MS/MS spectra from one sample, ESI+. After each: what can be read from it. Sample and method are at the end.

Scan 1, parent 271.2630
**+++ (33-100%)** 271.2629 [C17H35O2+ (precursor)], 57.0707 [C4H9+], 103.0757 [C5H11O2+]
**++ (8-33%)** 71.0862 [C5H11+], 69.0705 [C5H9+], 117.0913 [C6H13O2+], 83.0861 [C6H11+], 85.1017 [C6H13+], 97.1016 [C7H13+], 55.0550 [C4H7+]
**+ (0-8%)** 95.0861 [C7H11+], 81.0705 [C6H9+], 89.0603, 97.0654 [C6H9O+], 131.1065 [C7H15O2+], 121.1013 [C9H13+], 135.1168 [C10H15+], 73.0653 [C4H9O+], 93.0703 [C7H9+], 107.0856 [C8H11+], 149.1324 [C11H17+], 59.0499 [C3H7O+], 71.0498 [C4H7O+], 67.0548 [C5H7+], 111.0805 [C7H11O+], 111.1170 [C8H15+], 153.1271, 163.1476, 109.1011 [C8H13+], 125.0957 [C8H13O+], 115.0753 [C6H11O2+], 101.0599 [C5H9O2+], 139.1112 [C9H15O+], 85.0654 [C5H9O+], 145.1227 [C8H17O2+], 83.0496 [C5H7O+]
Assignment: The ion is C17H35O2+. Likely class: Fatty Acyls. (p = 1.00). tR 548 s.

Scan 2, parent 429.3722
**+++ (33-100%)** 165.0911 [C10H13O2+], 429.3713 [C29H49O2+ (precursor)]
**++ (8-33%)** 191.1063 [C12H15O2+], 163.1118 [C11H15O+], 149.0965 [C10H13O+], 359.0288, 389.3302, 203.9315, 69.0706 [C5H9+]
**+ (0-8%)** 175.1131, 135.0500, 57.0708 [C4H9+], 171.1650, 136.9796, 64.0850, 71.0861 [C5H11+]
Assignment: The ion is C29H49O2+. (p = 0.98). tR 704 s.

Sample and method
Organism or sample type: Rattus norvegicus
MS platform: Q Exactive
This injection: method: C18 reverse phase, positive mode, Q Exactive; strain: Sprague Dawley; treatment: prebiotic diet (GOS and polydextrose); latitude and longitude as deposited: 42.06 N, 87.67 W; sleep: ad libitum; material: feces; extract: methanol-water methanol-water (1:1); time: time point 3
Data set: ONR Primary - Stool and Plasma
